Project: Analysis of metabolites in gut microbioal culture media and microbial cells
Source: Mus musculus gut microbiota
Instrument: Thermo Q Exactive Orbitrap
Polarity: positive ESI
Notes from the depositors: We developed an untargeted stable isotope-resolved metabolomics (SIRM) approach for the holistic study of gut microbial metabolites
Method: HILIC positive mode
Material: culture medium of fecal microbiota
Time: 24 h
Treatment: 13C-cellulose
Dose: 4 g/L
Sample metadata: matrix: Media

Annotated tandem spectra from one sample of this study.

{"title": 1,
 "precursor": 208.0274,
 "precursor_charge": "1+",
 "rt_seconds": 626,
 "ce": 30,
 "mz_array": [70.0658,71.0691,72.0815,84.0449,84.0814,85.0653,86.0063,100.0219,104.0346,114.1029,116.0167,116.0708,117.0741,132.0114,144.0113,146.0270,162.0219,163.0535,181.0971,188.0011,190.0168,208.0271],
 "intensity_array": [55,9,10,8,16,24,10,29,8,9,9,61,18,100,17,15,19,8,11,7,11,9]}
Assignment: Best ion formula, uncertain: C6H10NO5S+. Likely class: Carboxylic acids and derivatives.
Assigned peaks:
  70.0658 = C4H8N+
  72.0815 = C4H10N+
  84.0449 = C4H6NO+
  84.0814 = C5H10N+
  85.0653 = C5H9O+
  86.0063 = C3H4NS+
  100.0219 = C4H6NS+
  104.0346 = C3H6NO3+
  116.0167 = C4H6NOS+
  116.0708 = C5H10NO2+
  132.0114 = C4H6NO2S+
  144.0113 = C5H6NO2S+
  146.0270 = C5H8NO2S+
  162.0219 = C5H8NO3S+
  190.0168 = C6H8NO4S+
  208.0271 = C6H10NO5S+ precursor

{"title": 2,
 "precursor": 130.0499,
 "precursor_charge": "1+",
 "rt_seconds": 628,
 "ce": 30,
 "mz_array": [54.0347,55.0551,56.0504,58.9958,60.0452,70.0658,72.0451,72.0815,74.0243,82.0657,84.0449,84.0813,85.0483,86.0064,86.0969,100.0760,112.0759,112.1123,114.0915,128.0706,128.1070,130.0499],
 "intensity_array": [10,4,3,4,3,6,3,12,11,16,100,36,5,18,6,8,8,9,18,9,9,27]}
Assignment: Ion formula C5H8NO3+; adduct and structure open. Possibly formed in the source.
Assigned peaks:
  54.0347 = C3H4N+
  74.0243 = C2H4NO2+
  84.0449 = C4H6NO+
  130.0499 = C5H8NO3+ precursor

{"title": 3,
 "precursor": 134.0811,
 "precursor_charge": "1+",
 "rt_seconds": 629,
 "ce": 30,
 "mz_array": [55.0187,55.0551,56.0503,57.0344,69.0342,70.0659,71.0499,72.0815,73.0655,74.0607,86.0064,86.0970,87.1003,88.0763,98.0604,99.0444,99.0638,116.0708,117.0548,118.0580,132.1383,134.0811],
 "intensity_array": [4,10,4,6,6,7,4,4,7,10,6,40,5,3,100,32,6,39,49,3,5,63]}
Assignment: Likely formula C5H11NO3 ([M+H]+, ion C5H12NO3+).
Structure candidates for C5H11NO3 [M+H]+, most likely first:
  5-amino-3-hydroxypentanoic acid, NCCC(O)CC(=O)O (0.18)
  4-amino-4-hydroxy-3-methylbutanoic acid, CC(CC(=O)O)C(N)O (0.05)
  other (0.77)
Assigned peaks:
  55.0187 = C3H3O+
  55.0551 = C4H7+
  56.0503 = C3H6N+
  57.0344 = C3H5O+
  69.0342 = C4H5O+
  70.0659 = C4H8N+
  73.0655 = C4H9O+
  74.0607 = C3H8NO+
  98.0604 = C5H8NO+
  99.0444 = C5H7O2+
  116.0708 = C5H10NO2+
  117.0548 = C5H9O3+
  134.0811 = C5H12NO3+ precursor

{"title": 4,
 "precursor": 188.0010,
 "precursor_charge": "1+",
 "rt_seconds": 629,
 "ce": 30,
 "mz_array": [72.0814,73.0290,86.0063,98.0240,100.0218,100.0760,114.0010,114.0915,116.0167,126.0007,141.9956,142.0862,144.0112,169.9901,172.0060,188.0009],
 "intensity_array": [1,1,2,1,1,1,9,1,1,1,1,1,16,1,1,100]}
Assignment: Ion formula C6H6NO4S+; adduct and structure open.
Assigned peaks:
  73.0290 = C3H5O2+
  86.0063 = C3H4NS+
  98.0240 = C4H4NO2+
  100.0218 = C4H6NS+
  114.0010 = C4H4NOS+
  116.0167 = C4H6NOS+
  126.0007 = C5H4NOS+
  141.9956 = C5H4NO2S+
  144.0112 = C5H6NO2S+
  169.9901 = C6H4NO3S+
  188.0009 = C6H6NO4S+ precursor

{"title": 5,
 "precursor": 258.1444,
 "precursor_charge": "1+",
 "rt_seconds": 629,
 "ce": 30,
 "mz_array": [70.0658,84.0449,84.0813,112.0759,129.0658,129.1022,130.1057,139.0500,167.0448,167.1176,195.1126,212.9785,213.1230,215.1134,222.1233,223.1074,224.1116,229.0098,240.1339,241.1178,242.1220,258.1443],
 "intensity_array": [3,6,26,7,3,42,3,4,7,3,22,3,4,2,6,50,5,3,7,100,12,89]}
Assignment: Ion formula C11H20N3O4+; adduct and structure open. Likely class: Carboxylic acids and derivatives.
Assigned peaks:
  84.0449 = C4H6NO+
  84.0813 = C5H10N+
  112.0759 = C6H10NO+
  129.1022 = C6H13N2O+
  139.0500 = C6H7N2O2+
  195.1126 = C10H15N2O2+
  222.1233 = C11H16N3O2+
  223.1074 = C11H15N2O3+
  240.1339 = C11H18N3O3+
  241.1178 = C11H17N2O4+
  258.1443 = C11H20N3O4+ precursor

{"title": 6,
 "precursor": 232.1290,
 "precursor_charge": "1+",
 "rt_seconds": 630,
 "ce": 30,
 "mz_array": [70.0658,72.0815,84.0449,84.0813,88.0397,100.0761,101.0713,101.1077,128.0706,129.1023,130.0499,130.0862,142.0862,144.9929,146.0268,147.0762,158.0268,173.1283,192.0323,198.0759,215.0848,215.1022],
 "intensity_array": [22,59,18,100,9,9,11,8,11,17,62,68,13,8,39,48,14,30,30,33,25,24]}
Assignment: Likely formula C9H17N3O4 ([M+H]+, ion C9H18N3O4+). Likely class: Carboxylic acids and derivatives.
Structure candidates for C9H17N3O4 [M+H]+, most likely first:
  5-amino-2-(4-aminobutanoylamino)-5-oxopentanoic acid, NCCCC(=O)NC(CCC(N)=O)C(=O)O (in silico) (0.12)
  other (0.88)
Assigned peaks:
  70.0658 = C4H8N+
  72.0815 = C4H10N+
  84.0449 = C4H6NO+
  84.0813 = C5H10N+
  88.0397 = C3H6NO2+
  100.0761 = C5H10NO+
  101.0713 = C4H9N2O+
  101.1077 = C5H13N2+
  128.0706 = C6H10NO2+
  129.1023 = C6H13N2O+
  130.0499 = C5H8NO3+
  130.0862 = C6H12NO2+
  142.0862 = C7H12NO2+
  147.0762 = C5H11N2O3+
  173.1283 = C8H17N2O2+
  215.1022 = C9H15N2O4+

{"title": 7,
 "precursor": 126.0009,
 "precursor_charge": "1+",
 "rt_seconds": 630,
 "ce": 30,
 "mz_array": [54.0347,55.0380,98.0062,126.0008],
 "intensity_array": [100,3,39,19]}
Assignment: Best ion formula, uncertain: C5H4NOS+. This ion alone may not settle the call.
Assigned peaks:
  54.0347 = C3H4N+
  98.0062 = C4H4NS+
  126.0008 = C5H4NOS+ precursor

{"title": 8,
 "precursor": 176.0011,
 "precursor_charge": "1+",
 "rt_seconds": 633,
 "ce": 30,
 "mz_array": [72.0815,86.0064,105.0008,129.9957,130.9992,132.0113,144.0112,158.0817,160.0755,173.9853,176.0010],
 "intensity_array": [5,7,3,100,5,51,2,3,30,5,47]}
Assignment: Likely formula C5H5NO4S ([M+H]+, ion C5H6NO4S+).
Structure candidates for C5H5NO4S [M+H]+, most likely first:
  4,5-dihydro-1,3-thiazole-2,4-dicarboxylic acid, O=C(O)C1=NC(C(=O)O)CS1 (0.48)
  other (0.52)
Assigned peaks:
  86.0064 = C3H4NS+
  129.9957 = C4H4NO2S+
  132.0113 = C4H6NO2S+
  176.0010 = C5H6NO4S+ precursor

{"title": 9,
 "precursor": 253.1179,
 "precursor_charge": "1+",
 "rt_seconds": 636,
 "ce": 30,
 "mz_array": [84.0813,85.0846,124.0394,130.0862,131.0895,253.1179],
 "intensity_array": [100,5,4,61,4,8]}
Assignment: Ion formula C12H17N2O4+; adduct and structure open. Likely class: Carboxylic acids and derivatives.
Structure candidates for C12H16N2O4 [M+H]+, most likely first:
  NC(CCCC[n+]1cccc(C(=O)[O-])c1)C(=O)O (in silico) (0.17)
  NC(CCCCNC1=CC(=O)C(=O)C=C1)C(=O)O (in silico) (0.04)
  other (0.79)
Assigned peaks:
  84.0813 = C5H10N+
  130.0862 = C6H12NO2+
  253.1179 = C12H17N2O4+ precursor

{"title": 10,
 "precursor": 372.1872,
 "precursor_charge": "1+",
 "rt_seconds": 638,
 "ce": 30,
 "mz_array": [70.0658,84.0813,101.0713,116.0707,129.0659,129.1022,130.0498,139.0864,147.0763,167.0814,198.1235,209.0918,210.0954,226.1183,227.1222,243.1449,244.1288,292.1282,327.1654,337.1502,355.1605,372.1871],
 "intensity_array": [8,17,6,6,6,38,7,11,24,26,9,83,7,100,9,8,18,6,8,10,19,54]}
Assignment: Ion formula C15H26N5O6+; adduct and structure open.
Assigned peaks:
  70.0658 = C4H8N+
  84.0813 = C5H10N+
  101.0713 = C4H9N2O+
  116.0707 = C5H10NO2+
  129.0659 = C5H9N2O2+
  129.1022 = C6H13N2O+
  130.0498 = C5H8NO3+
  139.0864 = C7H11N2O+
  147.0763 = C5H11N2O3+
  167.0814 = C8H11N2O2+
  198.1235 = C9H16N3O2+
  209.0918 = C10H13N2O3+
  226.1183 = C10H16N3O3+
  243.1449 = C10H19N4O3+
  244.1288 = C10H18N3O4+
  292.1282 = C14H18N3O4+
  327.1654 = C14H23N4O5+
  337.1502 = C15H21N4O5+
  355.1605 = C15H23N4O6+
  372.1871 = C15H26N5O6+ precursor

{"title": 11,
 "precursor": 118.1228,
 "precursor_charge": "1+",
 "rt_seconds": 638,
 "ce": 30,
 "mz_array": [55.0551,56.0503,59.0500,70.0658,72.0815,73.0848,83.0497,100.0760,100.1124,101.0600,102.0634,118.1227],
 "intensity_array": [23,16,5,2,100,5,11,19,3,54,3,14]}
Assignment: Likely formula C6H15NO ([M+H]+, ion C6H16NO+). Likely class: Organonitrogen compounds.
Structure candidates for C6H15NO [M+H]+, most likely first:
  N,N-Diethylethanolamine, CCN(CC)CCO (0.20)
  other (0.80)
Assigned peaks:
  55.0551 = C4H7+
  56.0503 = C3H6N+
  59.0500 = C3H7O+
  72.0815 = C4H10N+
  118.1227 = C6H16NO+ precursor

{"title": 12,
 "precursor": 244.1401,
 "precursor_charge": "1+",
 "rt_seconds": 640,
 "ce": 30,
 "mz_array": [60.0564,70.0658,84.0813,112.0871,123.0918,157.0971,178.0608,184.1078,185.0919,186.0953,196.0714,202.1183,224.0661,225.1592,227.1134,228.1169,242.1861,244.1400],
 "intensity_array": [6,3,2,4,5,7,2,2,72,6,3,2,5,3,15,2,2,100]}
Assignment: Likely formula C9H17N5O3 ([M+H]+, ion C9H18N5O3+).
Structure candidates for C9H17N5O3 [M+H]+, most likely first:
  N=C(N)NCCCC1NC(=O)C(CO)NC1=O (in silico) (0.11)
  other (0.89)
Assigned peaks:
  70.0658 = C4H8N+
  112.0871 = C5H10N3+
  123.0918 = C7H11N2+
  157.0971 = C7H13N2O2+
  185.0919 = C8H13N2O3+
  227.1134 = C9H15N4O3+
  244.1400 = C9H18N5O3+ precursor
